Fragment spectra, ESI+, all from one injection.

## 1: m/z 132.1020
88.0757=100.0 (C4H10NO+ (loss of C2H4O)); 113.9637=13.6; 114.0915=13.3 (C6H12NO+ (loss of H2O)); 119.9742=12.8
Annotation: Ion C6H14NO2+, likely [M+H]+ of C6H13NO2; structure open. Confidence 0.95. tR 1.3 min.

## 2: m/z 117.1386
76.0392=14.2; 79.9014=4.1; 82.0729=4.5; 89.9638=4.5; 99.9481=5.8; 99.9846=10.4; 100.1121=100.0 (C6H14N+ (loss of NH3))
Annotation: Ion C6H17N2+, likely [M+H]+ of C6H16N2; structure open. Class: Organonitrogen compounds. Confidence 0.96. tR 1.3 min.
Candidates for C6H16N2 [M+H]+, with the chance of each: 1,6-Hexanediamine, NCCCCCCN, p=0.27; 1-N'-butylethane-1,1-diamine, CCCCNC(C)N, p=0.04; other, p=0.69

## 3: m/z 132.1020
72.0807=4.4 (C4H10N+ (loss of C2H4O2)); 88.0757=100.0 (C4H10NO+ (loss of C2H4O)); 88.9559=4.1; 113.9637=12.8; 114.0911=13.9 (C6H12NO+ (loss of H2O)); 119.9741=8.8
Annotation: Ion C6H14NO2+, likely [M+H]+ of C6H13NO2; structure open. Confidence 0.95. tR 1.8 min.

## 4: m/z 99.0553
58.0643=5.1; 71.0491=18.2; 72.0444=73.2 (C3H6NO+ (loss of HCN)); 80.9403=5.3; 80.9926=7.6; 81.0447=100.0 (C4H5N2+ (loss of H2O)); 81.0699=27.9
Annotation: Ion C4H7N2O+, likely [M+H]+ of C4H6N2O; structure open. Confidence 1.00. tR 3.2 min.
Candidates for C4H6N2O [M+H]+, with the chance of each: 1H-imidazol-5-ylmethanol, OCc1cnc[nH]1, p=0.10; 4,5-dihydropyrimidin-5-ol, OC1C=NC=NC1, p=0.09; N-(cyanomethyl)acetamide, CC(=O)NCC#N, p=0.03; other, p=0.78

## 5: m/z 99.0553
71.0491=10.5; 71.0603=13.2 (C3H7N2+ (loss of CO)); 72.0443=100.0 (C3H6NO+ (loss of HCN)); 81.0447=53.0 (C4H5N2+ (loss of H2O)); 81.0698=32.2
Annotation: Ion C4H7N2O+, likely [M+H]+ of C4H6N2O; structure open. Confidence 0.99. tR 3.8 min.
Candidates for C4H6N2O [M+H]+, with the chance of each: 1H-imidazol-5-ylmethanol, OCc1cnc[nH]1, p=0.10; 4,5-dihydropyrimidin-5-ol, OC1C=NC=NC1, p=0.09; N-(cyanomethyl)acetamide, CC(=O)NCC#N, p=0.03; other, p=0.78

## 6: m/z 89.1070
72.0807=100.0 (C4H10N+ (loss of NH3)); 77.9986=12.9; 82.9964=11.5; 87.0040=8.2
Annotation: Ion C4H13N2+, likely [M+H]+ of C4H12N2; structure open. Class: Organonitrogen compounds. Confidence 0.96. tR 6.0 min.
Candidates for C4H12N2 [M+H]+, with the chance of each: N-Ethylethylenediamine, CCNCCN, p=0.10; Putrescine, NCCCCN, p=0.10; other, p=0.80

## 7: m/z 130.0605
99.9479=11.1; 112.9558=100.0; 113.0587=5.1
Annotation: Unassigned. tR 6.2 min.

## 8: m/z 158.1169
113.0597=10.7 (C6H9O2+ (loss of C2H7N)); 114.0914=35.0 (C6H12NO+ (loss of C2H4O)); 140.1071=100.0 (C8H14NO+ (loss of H2O))
Annotation: Ion C8H16NO2+, likely [M+H]+ of C8H15NO2; structure open. Confidence 0.89. tR 10.3 min.

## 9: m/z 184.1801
96.0807=26.7 (C6H10N+ (loss of C4H12N2)); 98.0963=28.9 (C6H12N+ (loss of C4H10N2)); 126.1277=15.6 (C8H16N+ (loss of C2H6N2)); 139.1230=100.0 (C8H15N2+ (loss of C2H7N)); 166.0861=4.9; 167.1542=36.1 (C10H19N2+ (loss of NH3))
Annotation: Ion C10H22N3+, likely [M+H]+ of C10H21N3; structure open. Confidence 0.72. tR 10.6 min.

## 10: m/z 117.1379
58.0646=5.3 (C3H8N+ (loss of C3H9N)); 72.0808=36.0 (C4H10N+ (loss of C2H7N)); 85.0886=4.5; 100.1123=100.0 (C6H14N+ (loss of NH3)); 103.1310=12.3
Annotation: Ion C6H17N2+, likely [M+H]+ of C6H16N2; structure open. Class: Organonitrogen compounds. Confidence 0.94. tR 10.9 min.

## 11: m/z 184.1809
96.0808=25.5 (C6H10N+ (loss of C4H12N2)); 98.0964=29.5 (C6H12N+ (loss of C4H10N2)); 126.1278=18.1 (C8H16N+ (loss of C2H6N2)); 139.1230=100.0 (C8H15N2+ (loss of C2H7N)); 167.1543=32.5 (C10H19N2+ (loss of NH3)); 184.1808=9.1 (C10H22N3+ (precursor))
Annotation: Ion C10H22N3+, likely [M+H]+ of C10H21N3; structure open. Confidence 0.72. tR 17.3 min.

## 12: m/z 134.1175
72.0807=19.6 (C4H10N+ (loss of C2H6O2)); 98.0964=18.1 (C6H12N+ (loss of 2 H2O)); 106.9919=5.5; 116.1070=100.0 (C6H14NO+ (loss of H2O)); 116.9763=4.6; 120.0236=5.1
Annotation: Ion C6H16NO2+, likely [M+H]+ of C6H15NO2; structure open. Class: Organonitrogen compounds. Confidence 0.96. tR 17.8 min.

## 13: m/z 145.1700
72.0807=4.1 (C4H10N+ (loss of C4H11N)); 86.0964=12.2 (C5H12N+ (loss of C3H9N)); 100.1120=100.0 (C6H14N+ (loss of C2H7N)); 120.0236=12.8; 128.1434=51.2 (C8H18N+ (loss of NH3))
Annotation: Ion C8H21N2+, likely [M+H]+ of C8H20N2; structure open. Class: Organonitrogen compounds. Confidence 0.96. tR 17.9 min.

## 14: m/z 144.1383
72.0807=87.1 (C4H10N+ (loss of C4H8O)); 74.0964=28.5 (C4H12N+ (loss of C4H6O)); 84.0807=5.8 (C5H10N+ (loss of C3H8O)); 86.0964=6.9 (C5H12N+ (loss of C3H6O)); 98.0964=100.0 (C6H12N+ (loss of C2H6O)); 100.1121=95.0 (C6H14N+ (loss of C2H4O)); 116.1070=48.7 (C6H14NO+ (loss of C2H4)); 120.0237=36.3; 126.1278=89.4 (C8H16N+ (loss of H2O)); 144.1384=39.2 (C8H18NO+ (precursor))
Annotation: Ion C8H18NO+, likely [M+H]+ of C8H17NO; structure open. Confidence 0.97. tR 18.1 min.

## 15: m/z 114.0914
70.0650=4.3 (C4H8N+ (loss of C2H4O)); 72.0807=100.0 (C4H10N+ (loss of C2H2O)); 86.0600=5.8 (C4H8NO+ (loss of C2H4)); 86.0964=7.6 (C5H12N+ (loss of CO)); 96.0808=12.8 (C6H10N+ (loss of H2O)); 97.0841=11.1
Annotation: Composition C6H12NO+; not identified further. Confidence 1.00. tR 18.1 min.

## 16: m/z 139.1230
97.0760=25.4 (C5H9N2+ (loss of C3H6)); 111.0917=25.7 (C6H11N2+ (loss of C2H4)); 121.0396=4.3; 122.0965=11.0 (C8H12N+ (loss of NH3)); 124.0996=100.0
Annotation: Ion C8H15N2+, likely [M+H]+ of C8H14N2; structure open. Confidence 0.98. tR 18.8 min.
Candidates for C8H14N2 [M+H]+, with the chance of each: 2,3,5,6-tetramethyl-1,2-dihydropyrazine, CC1=NC(C)=C(C)NC1C, p=0.06; 5-methyl-6-propan-2-yl-2,3-dihydropyrazine, CC1=NCCN=C1C(C)C, p=0.06; 5,6,7-trimethyl-2,3-dihydro-1H-1,4-diazepine, CC1=NCCNC(C)=C1C, p=0.03; other, p=0.85

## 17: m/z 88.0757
58.0646=19.5 (C3H8N+ (loss of CH2O)); 58.9080=4.7; 66.9435=4.2; 70.0651=100.0 (C4H8N+ (loss of H2O)); 71.0493=12.3 (C4H7O+ (loss of NH3)); 80.0016=4.6; 84.1156=5.0
Annotation: Ion C4H10NO+, likely [M+H]+ of C4H9NO; structure open. Confidence 0.78. tR 18.9 min.
Candidates for C4H9NO [M+H]+, with the chance of each: 2-methylazetidin-2-ol, CC1(O)CCN1, p=0.05; 3-aminobut-3-en-2-ol, C=C(N)C(C)O, p=0.05; 1-imino-2-methylpropan-2-ol, CC(C)(O)C=N, p=0.03; other, p=0.87

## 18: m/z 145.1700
58.0646=12.6 (C3H8N+ (loss of C5H13N)); 86.0600=6.2; 100.1122=100.0 (C6H14N+ (loss of C2H7N)); 120.0236=7.2; 127.0867=57.9; 128.1434=33.3 (C8H18N+ (loss of NH3))
Annotation: Ion C8H21N2+, likely [M+H]+ of C8H20N2; structure open. Class: Organonitrogen compounds. Confidence 0.95. tR 19.0 min.

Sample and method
Source given for the study: environmental samples
Mass spectrometer: LTQ Orbitrap Velos Pro
Material: stream water
Health: hydraulic fracturing unimpacted
Treatment: DBNPA biocide
Setting: West Elk stream
Time: day 21
Microcosm type: biotic
Dataset: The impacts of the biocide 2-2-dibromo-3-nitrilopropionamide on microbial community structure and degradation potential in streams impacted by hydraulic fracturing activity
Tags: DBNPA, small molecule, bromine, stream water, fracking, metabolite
